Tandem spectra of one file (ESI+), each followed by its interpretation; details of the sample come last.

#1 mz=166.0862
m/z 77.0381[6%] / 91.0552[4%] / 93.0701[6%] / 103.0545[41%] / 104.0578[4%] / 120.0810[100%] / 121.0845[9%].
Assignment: [M+H]+ of Phenylalanine (C9H11NO2); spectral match. NC(Cc1ccccc1)C(=O)O. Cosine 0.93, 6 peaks. It comes off at 1.9 min. Collision energy 15.
Peaks:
77.0381 C6H5+ phenyl
91.0552 C7H7+ benzyl/tropylium
93.0701 C7H9+ from *Cc1ccccc1
103.0545 C8H7+ loss of CH5NO2
120.0810 C8H10N+ phenylalanine immonium

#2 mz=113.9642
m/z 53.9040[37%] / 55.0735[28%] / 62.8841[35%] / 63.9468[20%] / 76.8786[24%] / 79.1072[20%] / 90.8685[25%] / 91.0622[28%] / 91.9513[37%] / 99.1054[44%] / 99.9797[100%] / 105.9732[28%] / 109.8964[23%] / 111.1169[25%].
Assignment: Unknown. It comes off at 3.5 min. Collision energy 15.

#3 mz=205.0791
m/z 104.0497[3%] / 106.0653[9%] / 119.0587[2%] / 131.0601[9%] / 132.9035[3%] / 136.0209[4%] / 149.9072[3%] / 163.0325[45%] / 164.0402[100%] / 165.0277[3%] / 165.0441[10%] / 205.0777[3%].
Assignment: Ion C11H13N2S+, likely [M+H]+ of C11H12N2S; structure open. It comes off at 3.7 min. Collision energy 15.
Ranked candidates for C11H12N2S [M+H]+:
6-methyl-2-prop-2-enylsulfanyl-1H-benzimidazole, C=CCSc1nc2ccc(C)cc2[nH]1, p=38%
4-methyl-2-prop-2-enylsulfanyl-1H-benzimidazole, C=CCSc1nc2c(C)cccc2[nH]1, p=4%
not listed, p=58%
Peaks:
106.0653 C7H8N+ loss of C4H5NS
131.0601 C8H7N2+ loss of C3H6S
136.0209 C7H6NS+ loss of C4H7N
163.0325 C8H7N2S+ loss of C3H6
164.0402 C8H8N2S+•
205.0777 precursor

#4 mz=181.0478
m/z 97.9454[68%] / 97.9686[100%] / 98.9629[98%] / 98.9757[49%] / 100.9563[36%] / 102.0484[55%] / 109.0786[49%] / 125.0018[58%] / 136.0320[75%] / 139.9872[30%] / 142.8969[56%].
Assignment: No confident match or formula. It comes off at 4.2 min. Collision energy 15.

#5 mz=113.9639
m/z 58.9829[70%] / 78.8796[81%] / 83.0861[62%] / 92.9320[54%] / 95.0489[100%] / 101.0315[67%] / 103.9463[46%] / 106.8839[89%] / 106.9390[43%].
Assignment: Not annotated. It comes off at 5.8 min. Collision energy 15.

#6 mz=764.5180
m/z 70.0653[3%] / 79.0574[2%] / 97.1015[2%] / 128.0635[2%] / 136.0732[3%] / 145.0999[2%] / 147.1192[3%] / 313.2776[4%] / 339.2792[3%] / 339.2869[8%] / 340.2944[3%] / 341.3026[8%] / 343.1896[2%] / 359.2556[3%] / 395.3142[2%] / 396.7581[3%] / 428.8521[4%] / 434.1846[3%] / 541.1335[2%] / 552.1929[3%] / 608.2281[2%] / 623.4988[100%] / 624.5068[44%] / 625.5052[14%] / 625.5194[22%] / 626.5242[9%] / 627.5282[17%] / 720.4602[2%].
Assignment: Composition C43H75NO8P+; not identified further. It comes off at 6.4 min. Collision energy 15.
Peaks:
625.5194 C41H69O4+

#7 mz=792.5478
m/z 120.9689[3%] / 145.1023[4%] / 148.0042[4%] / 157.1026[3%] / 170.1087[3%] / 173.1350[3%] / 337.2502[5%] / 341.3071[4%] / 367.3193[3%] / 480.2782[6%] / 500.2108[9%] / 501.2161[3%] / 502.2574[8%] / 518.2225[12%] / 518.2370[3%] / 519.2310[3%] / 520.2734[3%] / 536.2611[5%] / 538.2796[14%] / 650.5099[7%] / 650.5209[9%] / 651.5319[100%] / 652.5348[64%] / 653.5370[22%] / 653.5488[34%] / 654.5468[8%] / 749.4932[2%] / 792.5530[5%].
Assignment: Lipid: PE 40:6 (C45H78NO8P, [M+H]+). It comes off at 6.7 min. Collision energy 15.
Peaks:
145.1023 C11H13+
337.2502 C17H38O4P+
341.3071 C21H41O3+
502.2574 C24H41NO8P+
653.5488 C43H73O4+
792.5530 precursor

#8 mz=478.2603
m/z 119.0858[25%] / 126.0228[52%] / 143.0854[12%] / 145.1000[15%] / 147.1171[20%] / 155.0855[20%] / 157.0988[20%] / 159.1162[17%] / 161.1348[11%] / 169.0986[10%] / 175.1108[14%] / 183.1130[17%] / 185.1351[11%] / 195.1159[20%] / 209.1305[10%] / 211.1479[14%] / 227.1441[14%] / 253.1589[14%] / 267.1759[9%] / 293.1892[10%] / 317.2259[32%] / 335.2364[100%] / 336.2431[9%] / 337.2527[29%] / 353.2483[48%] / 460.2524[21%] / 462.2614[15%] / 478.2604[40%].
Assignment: Composition C26H40NO5S+; not identified further. Likely class: Steroids and steroid derivatives. It comes off at 6.8 min. Collision energy 15.
Peaks:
119.0858 C9H11+
126.0228 C2H8NO3S+
143.0854 C11H11+
147.1171 C11H15+
155.0855 C12H11+
159.1162 C12H15+
211.1479 C16H19+
227.1441 C16H19O+
253.1589 C18H21O+
267.1759 C19H23O+
293.1892 C21H25O+
317.2259 C24H29+
335.2364 C24H31O+
337.2527 C24H33O+
353.2483 C24H33O2+
460.2524 C26H38NO4S+ loss of H2O
478.2604 precursor

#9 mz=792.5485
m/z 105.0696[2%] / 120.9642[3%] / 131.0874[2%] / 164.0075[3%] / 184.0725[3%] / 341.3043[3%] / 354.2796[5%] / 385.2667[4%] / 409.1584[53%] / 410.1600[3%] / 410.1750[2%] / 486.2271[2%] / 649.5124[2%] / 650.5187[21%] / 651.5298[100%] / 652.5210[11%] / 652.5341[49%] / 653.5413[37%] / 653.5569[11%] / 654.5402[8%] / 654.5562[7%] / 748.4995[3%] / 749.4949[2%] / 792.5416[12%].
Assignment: Ion C45H79NO8P+, likely [M+H]+ of C45H78NO8P; structure open. Likely class: Glycerophospholipids. It comes off at 7.7 min. Collision energy 15.
Peaks:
354.2796 C24H36NO+

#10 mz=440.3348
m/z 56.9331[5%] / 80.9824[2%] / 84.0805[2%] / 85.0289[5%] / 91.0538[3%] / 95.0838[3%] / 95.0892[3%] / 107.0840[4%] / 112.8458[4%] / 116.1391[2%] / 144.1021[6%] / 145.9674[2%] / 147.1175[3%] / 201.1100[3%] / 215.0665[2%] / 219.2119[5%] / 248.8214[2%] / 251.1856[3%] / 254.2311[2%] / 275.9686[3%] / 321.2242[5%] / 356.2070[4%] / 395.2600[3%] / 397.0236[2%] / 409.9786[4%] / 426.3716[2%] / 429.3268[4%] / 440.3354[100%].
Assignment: CAR 18:2;O, C25H45NO5, [M+H]+; acylcarnitine by its class-specific fragments. It comes off at 7.8 min. Collision energy 15.
Peaks:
80.9824 HO5+
84.0805 C5H10N+
85.0289 C4H5O2+
91.0538 C7H7+
144.1021 C7H14NO2+
147.1175 C11H15+
219.2119 C16H27+
251.1856 C12H27O5+
440.3354 precursor

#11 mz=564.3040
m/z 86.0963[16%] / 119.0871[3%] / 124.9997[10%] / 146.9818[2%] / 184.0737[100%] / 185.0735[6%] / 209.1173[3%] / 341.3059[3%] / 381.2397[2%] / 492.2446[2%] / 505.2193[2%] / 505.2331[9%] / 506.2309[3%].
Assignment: Composition C28H48NNaO7P+; not identified further. Likely class: Glycerophospholipids. It comes off at 8.3 min. Collision energy 15.
Peaks:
86.0963 C5H12N+
505.2331 C25H39NaO7P+ loss of C3H9N

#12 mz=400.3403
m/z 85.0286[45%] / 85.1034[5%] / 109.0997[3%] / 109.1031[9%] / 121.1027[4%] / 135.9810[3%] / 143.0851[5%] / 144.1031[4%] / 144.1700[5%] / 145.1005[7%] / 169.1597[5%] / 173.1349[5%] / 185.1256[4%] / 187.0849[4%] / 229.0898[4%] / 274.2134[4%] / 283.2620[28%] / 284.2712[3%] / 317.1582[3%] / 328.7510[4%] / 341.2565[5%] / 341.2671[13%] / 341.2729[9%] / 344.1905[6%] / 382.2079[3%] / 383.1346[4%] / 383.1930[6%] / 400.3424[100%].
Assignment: [M+H]+ of CAR 16:0, C23H45NO4 (rule-based lipid annotation). Branching and the place of the chain on the backbone are not determined. It comes off at 8.3 min. Collision energy 15.
Peaks:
85.0286 C4H5O2+
143.0851 C11H11+
144.1031 C7H14NO2+
145.1005 C11H13+
169.1597 C11H21O+
400.3424 precursor

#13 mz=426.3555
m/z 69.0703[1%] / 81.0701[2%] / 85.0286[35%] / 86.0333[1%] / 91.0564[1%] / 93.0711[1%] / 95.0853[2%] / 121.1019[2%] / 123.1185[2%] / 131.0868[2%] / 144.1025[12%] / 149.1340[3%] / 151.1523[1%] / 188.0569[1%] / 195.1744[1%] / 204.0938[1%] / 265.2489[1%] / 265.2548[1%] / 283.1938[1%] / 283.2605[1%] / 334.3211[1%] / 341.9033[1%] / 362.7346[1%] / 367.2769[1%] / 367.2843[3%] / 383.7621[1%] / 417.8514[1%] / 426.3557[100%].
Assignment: acylcarnitine; CAR 18:1; C25H47NO4; [M+H]+. It comes off at 8.4 min. Collision energy 15.
Peaks:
81.0701 C6H9+
85.0286 C4H5O2+
95.0853 C7H11+
121.1019 C9H13+
131.0868 C10H11+
144.1025 C7H14NO2+
195.1744 C13H23O+
367.2843 C22H39O4+ loss of C3H9N
426.3557 precursor

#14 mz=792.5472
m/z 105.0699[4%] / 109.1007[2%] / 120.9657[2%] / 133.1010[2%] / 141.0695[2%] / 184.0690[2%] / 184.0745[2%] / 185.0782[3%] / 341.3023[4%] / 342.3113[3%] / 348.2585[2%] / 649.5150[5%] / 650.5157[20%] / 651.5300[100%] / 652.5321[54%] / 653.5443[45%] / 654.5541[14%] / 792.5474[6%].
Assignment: Ion C45H79NO8P+, likely [M+H]+ of C45H78NO8P; structure open. It comes off at 8.4 min. Collision energy 15.

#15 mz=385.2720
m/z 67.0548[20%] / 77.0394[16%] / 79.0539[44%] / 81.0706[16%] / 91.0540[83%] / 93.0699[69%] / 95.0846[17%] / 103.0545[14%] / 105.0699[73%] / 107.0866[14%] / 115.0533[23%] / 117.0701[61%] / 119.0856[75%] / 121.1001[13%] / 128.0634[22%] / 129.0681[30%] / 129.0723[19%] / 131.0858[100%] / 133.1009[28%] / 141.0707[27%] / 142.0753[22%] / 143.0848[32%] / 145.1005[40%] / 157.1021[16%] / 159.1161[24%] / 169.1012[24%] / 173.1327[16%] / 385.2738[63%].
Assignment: Composition C25H37O3+; not identified further. It comes off at 8.5 min. Collision energy 15.
Peaks:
67.0548 C5H7+
77.0394 C6H5+
79.0539 C6H7+
81.0706 C6H9+
91.0540 C7H7+
93.0699 C7H9+
103.0545 C8H7+
105.0699 C8H9+
107.0866 C8H11+
117.0701 C9H9+
119.0856 C9H11+
131.0858 C10H11+
133.1009 C10H13+
141.0707 C11H9+
145.1005 C11H13+
157.1021 C12H13+
169.1012 C13H13+
173.1327 C13H17+
385.2738 precursor

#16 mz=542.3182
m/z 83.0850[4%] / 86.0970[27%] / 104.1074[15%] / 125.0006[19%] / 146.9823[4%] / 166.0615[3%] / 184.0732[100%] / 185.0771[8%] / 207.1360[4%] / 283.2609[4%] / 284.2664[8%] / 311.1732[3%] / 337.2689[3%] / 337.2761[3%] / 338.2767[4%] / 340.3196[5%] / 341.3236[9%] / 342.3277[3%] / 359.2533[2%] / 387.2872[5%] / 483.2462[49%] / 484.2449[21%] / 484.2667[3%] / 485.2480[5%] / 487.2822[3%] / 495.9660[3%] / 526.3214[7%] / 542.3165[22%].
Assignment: Composition C26H50NNaO7P+; not identified further. It comes off at 8.7 min. Collision energy 15.
Peaks:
86.0970 C5H12N+
104.1074 C5H14NO+
146.9823 C2H5NaO4P+
387.2872 C23H40NaO3+
484.2449 C22H40NNaO7P+ loss of C4H10
542.3165 precursor

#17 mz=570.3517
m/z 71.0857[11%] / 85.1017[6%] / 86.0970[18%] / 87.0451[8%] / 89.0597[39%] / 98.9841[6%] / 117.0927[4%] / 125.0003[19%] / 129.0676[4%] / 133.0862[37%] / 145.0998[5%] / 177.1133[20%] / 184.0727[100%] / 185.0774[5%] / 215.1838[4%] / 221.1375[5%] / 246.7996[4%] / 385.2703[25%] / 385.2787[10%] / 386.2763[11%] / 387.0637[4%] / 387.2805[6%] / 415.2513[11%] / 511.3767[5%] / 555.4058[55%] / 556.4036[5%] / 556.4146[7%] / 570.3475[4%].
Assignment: lysophosphatidylcholine; LPC 22:5; C30H52NO7P; [M+H]+. It comes off at 8.7 min. Collision energy 15.
Peaks:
71.0857 C5H11+
85.1017 C6H13+
86.0970 C5H12N+
87.0451 C4H7O2+
98.9841 H4O4P+
125.0003 C2H6O4P+
184.0727 C9H12O4+•
385.2703 C18H42O6P+

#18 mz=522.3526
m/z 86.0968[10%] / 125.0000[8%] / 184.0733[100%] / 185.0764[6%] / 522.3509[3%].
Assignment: Composition C26H53NO7P+; not identified further. It comes off at 9.0 min. Collision energy 15.
Peaks:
86.0968 C5H12N+
125.0000 C2H6O4P+
184.0733 C5H15NO4P+
522.3509 precursor

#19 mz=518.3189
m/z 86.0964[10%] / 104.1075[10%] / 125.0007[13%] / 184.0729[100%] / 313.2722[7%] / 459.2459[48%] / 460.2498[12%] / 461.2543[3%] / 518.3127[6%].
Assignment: Composition C24H50NNaO7P+; not identified further. It comes off at 9.0 min. Collision energy 15.
Peaks:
86.0964 C5H12N+
104.1075 C5H14NO+

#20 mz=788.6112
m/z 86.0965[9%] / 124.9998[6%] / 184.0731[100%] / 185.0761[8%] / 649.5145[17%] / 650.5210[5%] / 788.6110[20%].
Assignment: PC 36:1, C44H86NO8P, [M+H]+; phosphatidylcholine by its class-specific fragments. It comes off at 9.8 min. Collision energy 15.
Peaks:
86.0965 C5H12N+
124.9998 C2H6O4P+
184.0731 C5H15NO4P+
788.6110 precursor

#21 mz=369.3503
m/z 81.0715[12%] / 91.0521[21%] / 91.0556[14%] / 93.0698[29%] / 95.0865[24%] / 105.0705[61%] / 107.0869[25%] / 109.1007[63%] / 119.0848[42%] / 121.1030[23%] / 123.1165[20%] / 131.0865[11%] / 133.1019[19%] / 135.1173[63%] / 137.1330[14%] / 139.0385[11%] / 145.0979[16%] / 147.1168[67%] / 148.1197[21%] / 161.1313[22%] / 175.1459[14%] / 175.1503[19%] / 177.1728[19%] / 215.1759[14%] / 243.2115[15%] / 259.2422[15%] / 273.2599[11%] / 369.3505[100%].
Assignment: Composition C27H45+; not identified further. It comes off at 10.0 min. Collision energy 15.
Ranked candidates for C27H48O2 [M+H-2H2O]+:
CC(C)CCCC(C)C1CCC2C1(C)CCC1C3(C)CCC(O)CC3CCC12O, p=7%
5beta-cholestane-3alpha,7alpha-diol, CC(C)CCCC(C)C1CCC2C3C(O)CC4CC(O)CCC4(C)C3CCC12C, p=5%
not listed, p=88%
Peaks:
93.0698 C7H9+
95.0865 C7H11+
105.0705 C8H9+
109.1007 C8H13+
119.0848 C9H11+
123.1165 C9H15+
131.0865 C10H11+
133.1019 C10H13+
135.1173 C10H15+
137.1330 C10H17+
147.1168 C11H15+
243.2115 C18H27+
259.2422 C19H31+
369.3505 precursor

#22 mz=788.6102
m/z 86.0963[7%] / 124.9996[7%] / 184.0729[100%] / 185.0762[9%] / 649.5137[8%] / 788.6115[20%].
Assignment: [M+H]+ of PC 36:1, C44H86NO8P (rule-based lipid annotation). It comes off at 10.3 min. Collision energy 15.
Peaks:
86.0963 C5H12N+
124.9996 C2H6O4P+
184.0729 C5H15NO4P+
788.6115 precursor

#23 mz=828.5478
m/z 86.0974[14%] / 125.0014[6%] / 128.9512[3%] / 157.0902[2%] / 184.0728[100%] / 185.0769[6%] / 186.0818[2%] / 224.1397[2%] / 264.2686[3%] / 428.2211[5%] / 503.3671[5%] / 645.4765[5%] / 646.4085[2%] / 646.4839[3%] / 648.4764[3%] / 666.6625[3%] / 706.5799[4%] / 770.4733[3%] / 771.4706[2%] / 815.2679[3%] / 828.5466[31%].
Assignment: PC 40:9, C48H78NO8P, [M+H]+; phosphatidylcholine by its class-specific fragments. It comes off at 11.3 min. Collision energy 15.
Peaks:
86.0974 C5H12N+
184.0728 C5H15NO4P+
503.3671 C31H52O3P+
828.5466 precursor

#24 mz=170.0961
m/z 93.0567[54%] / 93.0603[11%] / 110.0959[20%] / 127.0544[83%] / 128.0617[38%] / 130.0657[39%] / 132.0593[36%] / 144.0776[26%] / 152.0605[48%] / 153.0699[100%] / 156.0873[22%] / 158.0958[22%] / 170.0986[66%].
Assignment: Composition C12H12N+; not identified further. It comes off at 11.7 min. Collision energy 15.
Peaks:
93.0567 C6H7N+•
127.0544 C10H7+ loss of C2H5N
128.0617 C10H8+•
130.0657 C9H8N+ loss of C3H4
153.0699 C12H9+ loss of NH3
170.0986 precursor

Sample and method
MS platform: Waters SYNAPT G2-S
